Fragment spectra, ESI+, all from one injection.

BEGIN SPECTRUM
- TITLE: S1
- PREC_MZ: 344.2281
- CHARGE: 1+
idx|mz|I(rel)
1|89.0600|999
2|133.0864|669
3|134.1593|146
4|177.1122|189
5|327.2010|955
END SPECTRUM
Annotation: [M+NH4]+ of C14H30O8: heptaethylene glycol, OCCOCCOCCOCCOCCOCCOCCO, or an isomer much like it. Confidence 0.96. Elutes at 0.8 min. CE 40.
Peaks: m/z 177.1122 C8H17O4+; m/z 133.0864 C6H13O3+; m/z 89.0600 C4H9O2+
Ranked candidates for C14H30O8 [M+NH4]+: 0.47 heptaethylene glycol, OCCOCCOCCOCCOCCOCCOCCO; 0.53 not listed

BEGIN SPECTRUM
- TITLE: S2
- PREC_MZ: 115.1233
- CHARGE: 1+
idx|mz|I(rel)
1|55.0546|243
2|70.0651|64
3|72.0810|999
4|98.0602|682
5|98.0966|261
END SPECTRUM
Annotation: Composition C6H15N2+; not identified further. Confidence 1.00. Elutes at 0.8 min. CE 40.
Peaks: m/z 98.0966 C6H12N+ (NH3 lost); m/z 72.0810 C4H10N+ (C2H5N lost); m/z 70.0651 C4H8N+ (C2H7N lost); m/z 55.0546 C4H7+ (C2H8N2 lost)

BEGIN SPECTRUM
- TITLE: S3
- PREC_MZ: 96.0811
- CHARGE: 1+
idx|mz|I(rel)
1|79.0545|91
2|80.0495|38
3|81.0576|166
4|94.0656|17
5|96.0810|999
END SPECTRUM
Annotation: Ion C6H10N+, likely [M+H]+ of C6H9N; structure open. Confidence 0.94. Elutes at 0.8 min. CE 40.
Peaks: m/z 96.0810 C6H10N+ precursor; m/z 80.0495 C5H6N+ (CH4 lost); m/z 79.0545 C6H7+ (NH3 lost)
Ranked candidates for C6H9N [M+H]+: 0.15 2,5-Dimethyl-1H-pyrrole, Cc1ccc(C)[nH]1; 0.06 2,4-dimethyl-1H-pyrrole, Cc1c[nH]c(C)c1; 0.05 2,3-dimethyl-1H-pyrrole, Cc1cc[nH]c1C; 0.03 3,4-dimethyl-1H-pyrrole, Cc1c[nH]cc1C; 0.71 not listed

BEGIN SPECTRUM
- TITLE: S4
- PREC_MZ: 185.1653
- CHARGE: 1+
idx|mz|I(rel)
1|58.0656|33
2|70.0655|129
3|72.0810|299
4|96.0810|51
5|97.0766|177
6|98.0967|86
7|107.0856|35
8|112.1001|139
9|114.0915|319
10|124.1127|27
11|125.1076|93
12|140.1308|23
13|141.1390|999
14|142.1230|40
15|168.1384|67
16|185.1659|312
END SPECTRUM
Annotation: Composition C10H21N2O+; not identified further. Confidence 0.95. Elutes at 0.8 min. CE 40.
Peaks: m/z 185.1659 C10H21N2O+ precursor; m/z 168.1384 C10H18NO+ (NH3 lost); m/z 142.1230 C8H16NO+ (C2H5N lost); m/z 141.1390 C8H17N2+ (C2H4O lost); m/z 125.1076 C7H13N2+ (C3H8O lost); m/z 114.0915 C6H12NO+ (C4H9N lost); m/z 98.0967 C6H12N+ (C4H9NO lost); m/z 97.0766 C5H9N2+ (C5H12O lost); m/z 96.0810 C6H10N+ (C4H11NO lost); m/z 72.0810 C4H10N+; m/z 70.0655 C4H8N+

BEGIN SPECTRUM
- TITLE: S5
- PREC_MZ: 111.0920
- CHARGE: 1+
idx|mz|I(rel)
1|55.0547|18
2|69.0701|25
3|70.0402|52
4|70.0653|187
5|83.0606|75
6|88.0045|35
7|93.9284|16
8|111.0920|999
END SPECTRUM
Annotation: Composition C6H11N2+; not identified further. Confidence 0.99. Elutes at 0.8 min. CE 40.
Peaks: m/z 111.0920 C6H11N2+ precursor; m/z 83.0606 C4H7N2+ (C2H4 lost); m/z 70.0653 C4H8N+ (C2H3N lost); m/z 69.0701 C5H9+ (CH2N2 lost); m/z 55.0547 C4H7+ (C2H4N2 lost)

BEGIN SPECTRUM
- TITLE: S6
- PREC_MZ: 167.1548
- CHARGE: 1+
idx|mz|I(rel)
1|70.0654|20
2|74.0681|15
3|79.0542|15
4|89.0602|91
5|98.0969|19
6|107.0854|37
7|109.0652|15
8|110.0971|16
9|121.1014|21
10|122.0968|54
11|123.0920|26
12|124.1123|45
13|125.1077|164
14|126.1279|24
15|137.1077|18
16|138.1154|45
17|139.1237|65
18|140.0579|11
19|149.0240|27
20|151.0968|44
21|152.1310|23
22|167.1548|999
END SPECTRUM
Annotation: Composition C10H19N2+; not identified further. Confidence 0.96. Elutes at 0.8 min. CE 40.
Peaks: m/z 167.1548 C10H19N2+ precursor; m/z 139.1237 C8H15N2+ (C2H4 lost); m/z 137.1077 C8H13N2+ (C2H6 lost); m/z 126.1279 C8H16N+ (C2H3N lost); m/z 125.1077 C7H13N2+ (C3H6 lost); m/z 124.1123 C8H14N+ (C2H5N lost); m/z 123.0920 C7H11N2+ (C3H8 lost); m/z 122.0968 C8H12N+ (C2H7N lost); m/z 121.1014 C9H13+ (CH6N2 lost); m/z 110.0971 C7H12N+ (C3H7N lost); m/z 107.0854 C8H11+ (C2H8N2 lost); m/z 98.0969 C6H12N+ (C4H7N lost); m/z 79.0542 C6H7+ (C4H12N2 lost); m/z 70.0654 C4H8N+ (C6H11N lost)

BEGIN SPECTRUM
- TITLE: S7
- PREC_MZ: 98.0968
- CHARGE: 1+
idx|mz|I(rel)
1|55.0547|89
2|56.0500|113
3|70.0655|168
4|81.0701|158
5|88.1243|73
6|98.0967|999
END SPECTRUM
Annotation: Composition C6H12N+; not identified further. Confidence 1.00. Elutes at 0.8 min. CE 40.
Peaks: m/z 98.0967 C6H12N+ precursor; m/z 81.0701 C6H9+ (NH3 lost); m/z 70.0655 C4H8N+ (C2H4 lost); m/z 56.0500 C3H6N+ (C3H6 lost); m/z 55.0547 C4H7+ (C2H5N lost)

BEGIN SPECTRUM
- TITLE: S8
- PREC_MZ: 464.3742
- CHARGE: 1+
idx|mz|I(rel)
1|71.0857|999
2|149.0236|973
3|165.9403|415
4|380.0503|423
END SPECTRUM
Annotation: Composition C28H50NO4+; not identified further. Confidence 0.92. Elutes at 0.8 min. CE 40.
Peaks: m/z 149.0236 C8H5O3+; m/z 71.0857 C5H11+
Ranked candidates for C28H46O4 [M+NH4]+: 0.30 Didecyl phthalate, CCCCCCCCCCOC(=O)c1ccccc1C(=O)OCCCCCCCCCC; 0.70 not listed

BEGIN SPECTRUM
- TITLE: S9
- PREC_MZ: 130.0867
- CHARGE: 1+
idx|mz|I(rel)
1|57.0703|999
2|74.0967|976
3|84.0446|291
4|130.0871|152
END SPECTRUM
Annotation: Ion C6H12NO2+, likely [M+H]+ of C6H11NO2; structure open. Confidence 0.95. Elutes at 0.8 min. CE 40.
Peaks: m/z 130.0871 C6H12NO2+ precursor; m/z 84.0446 C4H6NO+ (C2H6O lost); m/z 74.0967 C4H12N+ (C2O2 lost); m/z 57.0703 C4H9+ (C2H3NO2 lost)
Ranked candidates for C6H11NO2 [M+H]+: 0.19 Pipecolic acid, O=C(O)C1CCCCN1; 0.04 N-(2-methylpropyl)-2-oxoacetamide, CC(C)CNC(=O)C=O; 0.77 not listed

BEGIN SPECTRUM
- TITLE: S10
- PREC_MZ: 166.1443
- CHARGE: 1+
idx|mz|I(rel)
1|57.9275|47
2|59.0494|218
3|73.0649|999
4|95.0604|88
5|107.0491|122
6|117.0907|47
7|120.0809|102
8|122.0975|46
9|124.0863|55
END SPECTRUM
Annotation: Ion C7H20NO3+, likely [M+NH4]+ of C7H16O3; structure open. Confidence 0.91. Elutes at 0.8 min. CE 40.
Peaks: m/z 117.0907 C6H13O2+ (CH7NO lost); m/z 73.0649 C4H9O+ (C3H11NO2 lost); m/z 59.0494 C3H7O+
Ranked candidates for C7H16O3 [M+NH4]+: 0.09 1-(1-methoxypropan-2-yloxy)propan-2-ol, COCC(C)OCC(C)O; 0.04 1-(2-methoxypropoxy)propan-2-ol, COC(C)COCC(C)O; 0.04 2-(1-methoxypropan-2-yloxy)propan-1-ol, COCC(C)OC(C)CO; 0.03 1-ethoxy-2-(2-methoxyethoxy)ethane, CCOCCOCCOC; 0.80 not listed

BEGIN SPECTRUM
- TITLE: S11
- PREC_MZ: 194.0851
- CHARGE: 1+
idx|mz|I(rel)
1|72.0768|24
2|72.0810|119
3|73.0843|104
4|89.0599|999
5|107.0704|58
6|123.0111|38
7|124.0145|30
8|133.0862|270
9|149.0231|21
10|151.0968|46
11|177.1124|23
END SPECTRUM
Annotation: Best ion formula, uncertain: C7H16NO3S+. Confidence 0.73. Elutes at 0.8 min. CE 40.
Peaks: m/z 133.0862 C6H13O3+ (CH3NS lost); m/z 107.0704 C4H11O3+ (C3H5NS lost); m/z 89.0599 C4H9O2+; m/z 72.0810 C4H10N+

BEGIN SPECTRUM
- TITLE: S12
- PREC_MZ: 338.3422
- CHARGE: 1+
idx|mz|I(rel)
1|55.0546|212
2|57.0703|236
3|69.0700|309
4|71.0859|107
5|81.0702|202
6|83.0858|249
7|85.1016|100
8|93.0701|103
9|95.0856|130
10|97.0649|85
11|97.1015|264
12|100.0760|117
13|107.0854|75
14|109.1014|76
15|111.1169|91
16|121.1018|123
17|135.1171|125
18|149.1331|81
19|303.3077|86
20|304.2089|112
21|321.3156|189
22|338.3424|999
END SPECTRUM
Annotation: Tentative: FA 22:1 amide (C22H43NO, [M+H]+). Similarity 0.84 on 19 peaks. Elutes at 0.8 min. CE 40.
Peaks: m/z 338.3424 C22H44NO+ precursor; m/z 321.3156 C22H41O+ (NH3 lost); m/z 149.1331 C11H17+; m/z 135.1171 C10H15+; m/z 121.1018 C9H13+; m/z 111.1169 C8H15+; m/z 109.1014 C8H13+; m/z 107.0854 C8H11+; m/z 100.0760 C5H10NO+; m/z 97.1015 C7H13+; m/z 95.0856 C7H11+; m/z 93.0701 C7H9+; m/z 83.0858 C6H11+; m/z 81.0702 C6H9+; m/z 71.0859 C5H11+; m/z 69.0700 C5H9+; m/z 57.0703 C4H9+; m/z 55.0546 C4H7+

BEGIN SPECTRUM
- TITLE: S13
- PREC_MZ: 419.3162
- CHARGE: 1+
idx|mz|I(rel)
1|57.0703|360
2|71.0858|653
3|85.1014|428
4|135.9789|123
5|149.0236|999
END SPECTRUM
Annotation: Composition C26H43O4+; not identified further. Confidence 1.00. Elutes at 0.8 min. CE 40.
Peaks: m/z 149.0236 C8H5O3+; m/z 85.1014 C6H13+; m/z 71.0858 C5H11+; m/z 57.0703 C4H9+

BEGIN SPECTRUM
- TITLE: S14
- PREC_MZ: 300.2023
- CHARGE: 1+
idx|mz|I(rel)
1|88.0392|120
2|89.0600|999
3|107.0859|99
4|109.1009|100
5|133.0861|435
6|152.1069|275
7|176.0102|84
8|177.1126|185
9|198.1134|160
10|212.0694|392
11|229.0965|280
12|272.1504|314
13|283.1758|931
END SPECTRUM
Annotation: Composition C12H30NO7+; not identified further. Confidence 0.99. Elutes at 0.8 min. CE 40.
Peaks: m/z 283.1758 C12H27O7+ (NH3 lost); m/z 198.1134 C10H16NO3+; m/z 152.1069 C9H14NO+; m/z 133.0861 C6H13O3+; m/z 109.1009 C8H13+; m/z 107.0859 C8H11+; m/z 89.0600 C4H9O2+

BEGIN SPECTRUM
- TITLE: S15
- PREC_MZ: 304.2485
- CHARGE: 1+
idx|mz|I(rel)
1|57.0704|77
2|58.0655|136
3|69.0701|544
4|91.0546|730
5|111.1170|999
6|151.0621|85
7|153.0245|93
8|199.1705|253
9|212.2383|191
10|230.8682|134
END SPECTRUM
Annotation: Composition C16H34NO4+; not identified further. Confidence 0.99. Elutes at 0.8 min. CE 40.
Peaks: m/z 212.2383 C14H30N+ (C2H4O4 lost); m/z 199.1705 C12H23O2+; m/z 111.1170 C8H15+; m/z 91.0546 C7H7+; m/z 69.0701 C5H9+; m/z 57.0704 C4H9+

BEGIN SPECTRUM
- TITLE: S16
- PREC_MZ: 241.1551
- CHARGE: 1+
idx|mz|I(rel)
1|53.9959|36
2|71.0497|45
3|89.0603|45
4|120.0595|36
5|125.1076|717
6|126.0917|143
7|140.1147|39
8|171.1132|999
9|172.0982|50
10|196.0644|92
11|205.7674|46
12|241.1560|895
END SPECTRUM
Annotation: Composition C12H21N2O3+; not identified further. Confidence 0.91. Elutes at 0.9 min. CE 40.
Peaks: m/z 241.1560 C12H21N2O3+ precursor; m/z 172.0982 C8H14NO3+ (C4H7N lost); m/z 171.1132 C8H15N2O2+ (C4H6O lost); m/z 126.0917 C7H12NO+; m/z 125.1076 C7H13N2+; m/z 71.0497 C4H7O+

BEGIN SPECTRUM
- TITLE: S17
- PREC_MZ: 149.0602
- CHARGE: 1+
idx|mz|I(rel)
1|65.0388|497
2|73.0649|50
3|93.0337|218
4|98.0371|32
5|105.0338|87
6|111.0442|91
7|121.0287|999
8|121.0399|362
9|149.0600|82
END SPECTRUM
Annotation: Composition C9H9O2+; not identified further. Confidence 1.00. Elutes at 0.9 min. CE 40.
Peaks: m/z 149.0600 C9H9O2+ precursor; m/z 121.0287 C7H5O2+ (C2H4 lost); m/z 111.0442 C6H7O2+ (C3H2 lost); m/z 105.0338 C7H5O+ (C2H4O lost); m/z 93.0337 C6H5O+ (C3H4O lost); m/z 65.0388 C5H5+ (C4H4O2 lost)
Ranked candidates for C9H10O3 [M+H-H2O]+: 0.20 Ethyl salicylate, CCOC(=O)c1ccccc1O; 0.03 2-Ethoxybenzoic acid, CCOc1ccccc1C(=O)O; 0.77 not listed

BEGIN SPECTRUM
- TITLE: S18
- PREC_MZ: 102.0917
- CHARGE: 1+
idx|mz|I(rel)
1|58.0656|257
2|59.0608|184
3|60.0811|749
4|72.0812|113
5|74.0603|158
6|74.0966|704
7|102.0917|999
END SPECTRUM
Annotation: Composition C5H12NO+; not identified further. Confidence 1.00. Elutes at 0.9 min. CE 40.
Peaks: m/z 102.0917 C5H12NO+ precursor; m/z 74.0966 C4H12N+ (CO lost); m/z 74.0603 C3H8NO+ (C2H4 lost); m/z 72.0812 C4H10N+ (CH2O lost); m/z 60.0811 C3H10N+ (C2H2O lost); m/z 58.0656 C3H8N+ (C2H4O lost)

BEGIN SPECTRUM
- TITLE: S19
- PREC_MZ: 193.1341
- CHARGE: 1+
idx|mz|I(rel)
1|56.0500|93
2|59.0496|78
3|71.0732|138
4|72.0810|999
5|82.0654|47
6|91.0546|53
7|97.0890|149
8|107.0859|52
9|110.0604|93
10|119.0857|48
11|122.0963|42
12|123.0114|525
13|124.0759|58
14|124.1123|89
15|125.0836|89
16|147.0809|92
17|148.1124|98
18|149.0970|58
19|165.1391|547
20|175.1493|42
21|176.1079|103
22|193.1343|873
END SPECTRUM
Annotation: Composition C11H17N2O+; not identified further. Confidence 0.94. Elutes at 0.9 min. CE 40.
Peaks: m/z 193.1343 C11H17N2O+ precursor; m/z 176.1079 C11H14NO+ (NH3 lost); m/z 165.1391 C10H17N2+ (CO lost); m/z 149.0970 C10H13O+ (CH4N2 lost); m/z 148.1124 C10H14N+ (CH3NO lost); m/z 147.0809 C10H11O+ (CH6N2 lost); m/z 124.1123 C8H14N+ (C3H3NO lost); m/z 124.0759 C7H10NO+ (C4H7N lost); m/z 122.0963 C8H12N+ (C3H5NO lost); m/z 119.0857 C9H11+ (C2H6N2O lost); m/z 110.0604 C6H8NO+ (C5H9N lost); m/z 107.0859 C8H11+ (C3H6N2O lost); m/z 91.0546 C7H7+; m/z 82.0654 C5H8N+; m/z 72.0810 C4H10N+; m/z 59.0496 C3H7O+; m/z 56.0500 C3H6N+

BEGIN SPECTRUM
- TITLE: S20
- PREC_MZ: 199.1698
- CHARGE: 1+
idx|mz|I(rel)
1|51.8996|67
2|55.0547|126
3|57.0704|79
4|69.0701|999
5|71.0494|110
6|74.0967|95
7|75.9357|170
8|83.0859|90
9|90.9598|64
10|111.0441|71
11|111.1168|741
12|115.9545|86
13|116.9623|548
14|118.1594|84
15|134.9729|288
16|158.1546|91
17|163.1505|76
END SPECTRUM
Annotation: Composition C12H23O2+; not identified further. Confidence 0.99. Elutes at 0.9 min. CE 40.
Peaks: m/z 111.1168 C8H15+ (C4H8O2 lost); m/z 83.0859 C6H11+; m/z 71.0494 C4H7O+; m/z 69.0701 C5H9+; m/z 57.0704 C4H9+; m/z 55.0547 C4H7+
Ranked candidates: 0.13 CC(C)C(=O)OCC(C)(C)C(O)C(C)C as [M+H-H2O]+; 0.03 oct-1-en-3-yl 2-methylpropanoate, C=CC(CCCCC)OC(=O)C(C)C as [M+H]+; 0.84 not listed

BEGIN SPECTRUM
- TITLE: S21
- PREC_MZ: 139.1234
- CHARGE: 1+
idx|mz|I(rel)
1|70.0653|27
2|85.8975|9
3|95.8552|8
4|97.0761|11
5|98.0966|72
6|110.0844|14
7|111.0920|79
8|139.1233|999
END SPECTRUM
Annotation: Composition C8H15N2+; not identified further. Confidence 1.00. Elutes at 0.9 min. CE 40.
Peaks: m/z 139.1233 C8H15N2+ precursor; m/z 111.0920 C6H11N2+ (C2H4 lost); m/z 98.0966 C6H12N+ (C2H3N lost); m/z 97.0761 C5H9N2+ (C3H6 lost); m/z 70.0653 C4H8N+ (C4H7N lost)

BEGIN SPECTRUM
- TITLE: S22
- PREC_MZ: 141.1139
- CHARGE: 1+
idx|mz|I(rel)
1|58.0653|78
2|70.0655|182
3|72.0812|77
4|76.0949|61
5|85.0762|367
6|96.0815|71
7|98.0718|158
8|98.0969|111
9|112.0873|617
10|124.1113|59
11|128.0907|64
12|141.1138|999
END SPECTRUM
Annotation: Ion C6H13N4+, likely [M+H]+ of C6H12N4; structure open. Confidence 0.98. Elutes at 0.9 min. CE 40.
Peaks: m/z 141.1138 C6H13N4+ precursor; m/z 112.0873 C5H10N3+ (CH3N lost); m/z 98.0718 C4H8N3+ (C2H5N lost); m/z 85.0762 C4H9N2+ (C2H4N2 lost); m/z 72.0812 C4H10N+ (C2H3N3 lost); m/z 70.0655 C4H8N+ (C2H5N3 lost); m/z 58.0653 C3H8N+ (C3H5N3 lost)
Ranked candidates for C6H12N4 [M+H]+: 0.30 Methenamine, C1N2CN3CN1CN(C2)C3; 0.07 1,3,5,7-tetrazatricyclo[5.1.1.13,5]decane, C1N2CN1CN1CN(C1)C2; 0.06 1,2,3,4,5,6,7,8-octahydropyrazino[2,3-b]pyrazine, C1CNC2=C(N1)NCCN2; 0.57 not listed

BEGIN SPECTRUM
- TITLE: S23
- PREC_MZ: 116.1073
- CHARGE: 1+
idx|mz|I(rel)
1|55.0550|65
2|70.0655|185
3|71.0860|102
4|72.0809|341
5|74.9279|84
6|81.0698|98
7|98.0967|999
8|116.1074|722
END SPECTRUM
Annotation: Composition C6H14NO+; not identified further. Confidence 1.00. Elutes at 0.9 min. CE 40.
Peaks: m/z 116.1074 C6H14NO+ precursor; m/z 98.0967 C6H12N+ (H2O lost); m/z 81.0698 C6H9+ (H2O + NH3 lost); m/z 72.0809 C4H10N+ (C2H4O lost); m/z 71.0860 C5H11+ (CH3NO lost); m/z 70.0655 C4H8N+ (C2H6O lost); m/z 55.0550 C4H7+ (C2H7NO lost)

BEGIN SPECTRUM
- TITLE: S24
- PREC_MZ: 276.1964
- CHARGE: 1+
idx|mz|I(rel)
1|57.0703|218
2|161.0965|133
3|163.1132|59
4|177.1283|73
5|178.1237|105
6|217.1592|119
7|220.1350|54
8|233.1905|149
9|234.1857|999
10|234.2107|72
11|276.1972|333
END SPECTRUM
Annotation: Composition C17H26NO2+; not identified further. Confidence 0.93. Elutes at 0.9 min. CE 40.
Peaks: m/z 276.1972 C17H26NO2+ precursor; m/z 234.1857 C15H24NO+ (C2H2O lost); m/z 233.1905 C16H25O+ (HNCO lost); m/z 217.1592 C15H21O+ (C2H5NO lost); m/z 178.1237 C11H16NO+ (C6H10O lost); m/z 177.1283 C12H17O+ (C5H9NO lost); m/z 163.1132 C11H15O+; m/z 161.0965 C11H13O+; m/z 57.0703 C4H9+

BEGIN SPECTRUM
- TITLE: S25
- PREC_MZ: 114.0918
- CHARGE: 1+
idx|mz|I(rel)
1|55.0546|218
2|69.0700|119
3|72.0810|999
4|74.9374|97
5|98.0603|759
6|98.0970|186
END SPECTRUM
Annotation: Composition C6H12NO+; not identified further. Confidence 1.00. Elutes at 0.9 min. CE 40.
Peaks: m/z 98.0603 C5H8NO+ (CH4 lost); m/z 72.0810 C4H10N+ (C2H2O lost); m/z 69.0700 C5H9+ (CH3NO lost); m/z 55.0546 C4H7+ (C2H5NO lost)

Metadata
MS platform: Thermo Q Exactive HF-X Orbitrap
This injection: method: positive ion data-dependent MS/MS; run type: pooled QC; material: Blood (serum); chromatography: HILIC; SeQuant ZIC- pHILIC (150 x 2.1mm,5um)
Title: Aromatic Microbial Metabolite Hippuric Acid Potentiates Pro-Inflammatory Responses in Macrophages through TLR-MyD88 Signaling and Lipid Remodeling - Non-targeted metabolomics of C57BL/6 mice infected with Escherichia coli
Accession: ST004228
